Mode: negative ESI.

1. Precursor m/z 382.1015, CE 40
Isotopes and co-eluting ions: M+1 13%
[71.0141,14] (C3H3O2-)
[75.0233,6]
[96.0477,9]
[101.1363,7]
[115.0038,9] (C4H3O4- from *C(CC(=O)O)C(=O)O)
[133.1479,7]
[134.0475,100] (C5H4N5- deprotonated adenine)
[149.1259,8]
[162.0792,10] (C7H8N5-)
[206.0680,41]
[250.0587,7] (C9H8N5O4- from *n1cnc2c(NC(CC(=O)O)C(=O)O)ncnc21)
[266.0909,8] (C10H12N5O4- from *Nc1ncnc2c1ncn2C1OC(CO)C(O)C1O)
[302.2909,15]
[382.1006,38] (C14H16N5O8- precursor)
Neutral formula C14H17N5O8 ([M-H]-); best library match S-N6-succinyladenosine, SMILES O=C(O)CC(Nc1ncnc2c1ncn2C1OC(CO)C(O)C1O)C(=O)O. It comes off at 84 s.

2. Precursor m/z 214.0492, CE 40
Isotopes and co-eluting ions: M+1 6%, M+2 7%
[59.0139,2]
[78.9593,16] (O3P- loss of C5H13NO3)
[88.0404,5] (C3H6NO2- loss of C2H7O4P)
[116.0720,100] (C5H10NO2- loss of H3PO4)
[116.9285,3]
[144.0098,3]
[169.9192,3]
Best formula C5H14NO6P as [M-H]-; not identified further. It comes off at 85 s.

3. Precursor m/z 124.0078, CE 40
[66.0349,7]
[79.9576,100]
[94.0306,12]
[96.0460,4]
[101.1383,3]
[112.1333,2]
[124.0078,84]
Best structure, with high confidence: Taurine, NCCS(=O)(=O)O (C2H7NO3S, [M-H]-). Likely class: Organic sulfonic acids and derivatives. Estimated probability 0.95. It comes off at 86 s.
Structure candidates for C2H7NO3S [M-H]-, most likely first: Taurine, NCCS(=O)(=O)O 95%; something else 5%

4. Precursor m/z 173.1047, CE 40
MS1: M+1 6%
[71.0141,7] (C3H3O2- loss of C3H10N4)
[99.0090,3]
[131.0829,100] (C5H11N2O2- loss of CH2N2)
[142.9988,3]
[154.9483,4]
[156.0782,3]
[173.1044,6] (C6H13N4O2- precursor)
The ion is C6H13N4O2-. Likely class: Carboxylic acids and derivatives. Estimated probability 1.00. It comes off at 92 s.

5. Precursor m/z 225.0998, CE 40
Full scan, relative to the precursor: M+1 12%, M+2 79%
[81.0462,7] (C4H5N2- loss of C5H8N2O3)
[88.0408,9] (C3H6NO2- loss of C6H7N3O)
[93.0456,6] (C5H5N2- loss of C4H8N2O3)
[110.0726,100] (C5H8N3- loss of C4H5NO3)
[137.0360,6] (C6H5N2O2- loss of C3H8N2O)
[154.0626,71] (C6H8N3O2- loss of C3H5NO)
[163.0995,9] (C8H11N4- loss of CH2O3)
[225.0991,59] (C9H13N4O3- precursor)
Likely formula C9H14N4O3 ([M-H]-, ion C9H13N4O3-). Likely class: Carboxylic acids and derivatives. Estimated probability 0.95. It comes off at 92 s.
Structure candidates for C9H14N4O3 [M-H]-, most likely first: Alanylhistidine, CC(N)C(=O)NC(Cc1cnc[nH]1)C(=O)O 42%; Carnosine, NCCC(=O)NC(Cc1cnc[nH]1)C(=O)O 34%; something else 24%

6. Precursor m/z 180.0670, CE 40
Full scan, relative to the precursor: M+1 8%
[72.0093,30] (C2H2NO2- loss of C7H8O)
[74.0250,3] (C2H4NO2- glycinate)
[93.0349,22] (C6H5O- from *c1ccc(O)cc1)
[106.0430,2]
[107.0507,2] (C7H7O- from *Cc1ccc(O)cc1)
[119.0506,64] (C8H7O- loss of CH3NO2)
[134.0616,2] (C8H8NO- loss of CH2O2)
[162.0570,2] (C9H8NO2- loss of H2O)
[163.0406,84] (C9H7O3- loss of NH3)
[180.0670,100] (C9H10NO3- precursor)
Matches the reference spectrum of Tyrosine. Formula C9H11NO3, ion [M-H]-, structure NC(Cc1ccc(O)cc1)C(=O)O. It comes off at 118 s.

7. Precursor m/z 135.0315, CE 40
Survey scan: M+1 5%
[65.0147,7] (C3HN2- loss of C2H2N2O)
[66.0099,2]
[92.0257,100] (C4H2N3- loss of HNCO)
[133.0159,2]
[135.0316,65] (C5H3N4O- precursor)
The ion is C5H3N4O-. Likely class: Imidazopyrimidines. Estimated probability 1.00. It comes off at 121 s.

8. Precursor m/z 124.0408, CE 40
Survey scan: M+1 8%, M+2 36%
[66.0351,36] (C4H4N- loss of C2H2O2)
[80.1155,15]
[82.0309,15] (C4H4NO- loss of C2H2O)
[94.0302,100] (C5H4NO- loss of CH2O)
[96.0458,21] (C5H6NO- loss of CO)
[124.0410,72] (C6H6NO2- precursor)
Likely formula C6H7NO2 ([M-H]-, ion C6H6NO2-). Likely class: Organooxygen compounds. Estimated probability 0.99. It comes off at 131 s.
Structure candidates for C6H7NO2 [M-H]-, most likely first: 5-(hydroxymethyl)-1H-pyrrole-2-carbaldehyde, O=Cc1ccc(CO)[nH]1 24%; 4-(hydroxymethyl)-1H-pyrrole-2-carbaldehyde, O=Cc1cc(CO)c[nH]1 13%; 3-(hydroxymethyl)-1H-pyrrole-2-carbaldehyde, O=Cc1[nH]ccc1CO 9%; something else 54%

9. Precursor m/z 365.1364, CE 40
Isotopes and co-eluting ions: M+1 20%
[130.0110,17]
[130.0668,22] (C9H8N-)
[135.1438,19]
[136.9332,15]
[217.0993,20] (C12H13N2O2- loss of C5H8O5)
[245.0946,100] (C13H13N2O3- loss of C4H8O4)
[365.1369,34] (C17H21N2O7- precursor)
Likely formula C17H22N2O7 ([M-H]-, ion C17H21N2O7-). Estimated probability 0.93. It comes off at 212 s.
Structure candidates for C17H22N2O7 [M-H]-, most likely first: Tryptophan 2-C-mannoside, NC(Cc1c(C2OC(CO)C(O)C(O)C2O)[nH]c2ccccc12)C(=O)O 23%; O=CC(NC(Cc1c[nH]c2ccccc12)C(=O)O)C(O)C(O)C(O)CO (in silico) 6%; O=C(NCCc1c[nH]c2ccccc12)C(=O)C(O)C(O)C(O)C(O)CO (in silico) 4%; something else 67%

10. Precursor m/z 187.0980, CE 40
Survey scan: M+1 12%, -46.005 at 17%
[59.0140,10] (C2H3O2- loss of C7H12O2)
[125.0976,100] (C8H13O- loss of CH2O3)
[155.8616,6]
[159.0152,9]
[187.0987,39] (C9H15O4- precursor)
The ion is C9H15O4-. Estimated probability 1.00. It comes off at 237 s.

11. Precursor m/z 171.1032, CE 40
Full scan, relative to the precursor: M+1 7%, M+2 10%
[126.0566,4]
[127.1135,9] (C8H15O- loss of CO2)
[149.8235,4]
[171.1031,100] (C9H15O3- precursor)
The ion is C9H15O3-. Estimated probability 0.96. It comes off at 263 s.

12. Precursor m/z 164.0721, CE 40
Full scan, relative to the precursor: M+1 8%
[72.0093,36] (C2H2NO2- loss of C7H8)
[147.0455,100] (C9H7O2- loss of NH3)
[148.0488,3]
[164.0722,50] (C9H10NO2- precursor)
The ion is C9H10NO2-. Likely class: Carboxylic acids and derivatives. Estimated probability 1.00. It comes off at 285 s.

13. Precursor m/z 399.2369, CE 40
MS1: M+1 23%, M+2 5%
[131.0829,76] (C5H11N2O2-)
[144.0442,16] (C7H4N4-•)
[149.9752,17]
[173.1035,40]
[200.1769,24] (C10H22N3O- loss of C7H9N3O4)
[271.2147,28] (C13H27N4O2- loss of C4H4N2O3)
[399.2354,100] (C17H31N6O5- precursor)
Likely formula C17H32N6O5 ([M-H]-, ion C17H31N6O5-). Estimated probability 0.94. It comes off at 418 s.

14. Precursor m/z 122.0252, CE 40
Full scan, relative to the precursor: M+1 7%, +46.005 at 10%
[62.9002,9]
[66.0351,50] (C4H4N- loss of C2O2)
[94.0302,100] (C5H4NO- loss of CO)
[101.9238,9]
[110.0005,11]
[122.0248,94] (C6H4NO2- precursor)
Likely formula C6H5NO2 ([M-H]-, ion C6H4NO2-). Estimated probability 0.91. It comes off at 554 s.

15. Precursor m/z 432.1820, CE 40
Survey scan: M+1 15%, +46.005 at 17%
[128.0362,45] (C5H6NO3-)
[143.0467,100] (C5H7N2O3-)
[204.9013,19]
[254.0791,20] (C10H12N3O5- loss of C8H18O2S)
[272.0906,23] (C12H16O7-•)
[305.1394,19] (C17H21O5- loss of CH9N3O2S)
[306.0767,60] (C10H16N3O6S- loss of C8H14O)
[408.2372,21]
Likely formula C18H31N3O7S ([M-H]-, ion C18H30N3O7S-). Likely class: Carboxylic acids and derivatives. Estimated probability 0.95. It comes off at 581 s.
Structure candidates for C18H31N3O7S [M-H]-, most likely first: CCCCCC(CC=O)SCC(NC(=O)CCC(N)C(=O)O)C(=O)NCC(=O)O 19%; something else 81%

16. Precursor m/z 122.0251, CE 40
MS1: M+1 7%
[66.0351,34] (C4H4N- loss of C2O2)
[80.9677,9]
[94.0302,84] (C5H4NO- loss of CO)
[101.1380,7]
[122.0251,100] (C6H4NO2- precursor)
Likely formula C6H5NO2 ([M-H]-, ion C6H4NO2-). Estimated probability 0.90. It comes off at 627 s.
Structure candidates for C6H5NO2 [M-H]-, most likely first: 1-ethenylpyrrole-2,3-dione, C=CN1C=CC(=O)C1=O 8%; 3H-pyrrole-2,4-dicarbaldehyde, O=CC1=CN=C(C=O)C1 4%; 3-Hydroxyisonicotinaldehyde, O=Cc1ccncc1O 3%; something else 85%

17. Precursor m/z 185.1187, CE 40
[54.9762,14]
[71.0505,19] (C4H7O- loss of C6H10O2)
[99.9257,29]
[141.1290,42] (C9H17O- loss of CO2)
[185.1189,100] (C10H17O3- precursor)
Likely formula C10H18O3 ([M-H]-, ion C10H17O3-). Estimated probability 0.92. It comes off at 650 s.

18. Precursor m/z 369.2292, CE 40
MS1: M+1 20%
[59.0141,51] (C2H3O2-)
[62.9912,10]
[73.0294,16] (C3H5O2-)
[85.9396,9]
[145.0507,37] (C6H9O4-)
[187.1494,14] (C14H19- loss of C6H14O6)
[194.0686,11]
[235.9740,14]
[285.7937,10]
[302.2814,12]
[351.2178,21] (C20H31O5- loss of H2O)
[369.2295,100] (C20H33O6- precursor)
The ion is C20H33O6-. Estimated probability 0.98. It comes off at 661 s.

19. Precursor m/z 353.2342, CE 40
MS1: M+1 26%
[129.0555,6] (C6H9O3-)
[145.0665,7] (C10H9O-)
[149.1134,7]
[193.1235,13] (C12H17O2- loss of C8H16O3)
[247.2044,7]
[309.2075,11] (C18H29O4- loss of C2H4O)
[335.2234,7] (C20H31O4- loss of H2O)
[353.2351,100] (C20H33O5- precursor)
Likely formula C20H34O5 ([M-H]-, ion C20H33O5-). Likely class: Fatty Acyls. Estimated probability 0.94. It comes off at 695 s.
Structure candidates for C20H34O5 [M-H]-, most likely first: CCCCC=CCC1C(O)CC(O)C1C=CC(O)CCCCC(=O)O 22%; CCC(O)C=CC1C(O)CC(O)C1CC=CCCCCCCC(=O)O 13%; 15-ketoprostaglandin F1alpha, CCCCCC(=O)C=CC1C(O)CC(O)C1CCCCCCC(=O)O 9%; CCCCCC(O)C=CC1C(O)CC(O)C1CCCC=CCC(=O)O 5%; CCCCCC=CC(O)C1C(O)CC(O)C1CC=CCCCC(=O)O 3%; something else 48%

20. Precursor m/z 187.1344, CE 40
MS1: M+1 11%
[59.0140,100] (C2H3O2- loss of C8H16O)
[73.0714,7]
[117.9184,8]
[142.9255,10]
[143.9332,23]
[154.9482,14]
[187.1349,20] (C10H19O3- precursor)
The ion is C10H19O3-. Estimated probability 0.99. It comes off at 695 s.

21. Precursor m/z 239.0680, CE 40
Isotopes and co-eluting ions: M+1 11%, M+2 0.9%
[59.0141,9] (C2H3O2- loss of C8H8N2O3)
[76.9338,1]
[107.0867,1]
[116.9291,1]
[151.0770,3] (C9H11O2- loss of CN2O3)
[164.0725,1] (C9H10NO2- loss of CHNO3)
[178.0512,1] (C9H8NO3- loss of CH3NO2)
[179.0720,2]
[194.0467,2] (C9H8NO4- loss of CH3NO)
[207.0184,1]
[207.0418,23] (C9H7N2O4- loss of CH4O)
[208.0626,1]
[209.0699,2]
[224.0442,1]
[239.0677,100] (C10H11N2O5- precursor)
The ion is C10H11N2O5-. Likely class: Phenols. Estimated probability 1.00. It comes off at 698 s.

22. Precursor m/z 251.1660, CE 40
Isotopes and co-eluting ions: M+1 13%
[57.0346,72] (C3H5O- loss of C12H18O2)
[111.9729,13]
[207.1756,27] (C14H23O- loss of CO2)
[251.1653,100] (C15H23O3- precursor)
The ion is C15H23O3-. Estimated probability 0.99. It comes off at 698 s.
Structure candidates for C15H24O3 [M-H]-, most likely first: 7-methylidene-10-oxo-4-propan-2-ylundec-5-enoic acid, C=C(C=CC(CCC(=O)O)C(C)C)CCC(C)=O 12%; something else 88%

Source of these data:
Sample origin: Mus musculus
MS platform: Thermo Q Exactive HF hybrid Orbitrap
Preparation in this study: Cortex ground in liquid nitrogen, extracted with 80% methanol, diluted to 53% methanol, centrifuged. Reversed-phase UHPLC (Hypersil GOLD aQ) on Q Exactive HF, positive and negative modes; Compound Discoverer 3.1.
Sample metadata: genotype: wild type; material: anterior cingulate cortex; strain: C57 (wild-type control for Shank3b); treatment: WT; chromatography: Reversed phase; Thermo Hypersil GOLD aQ (100 x 2.1mm,1.9um)
Title: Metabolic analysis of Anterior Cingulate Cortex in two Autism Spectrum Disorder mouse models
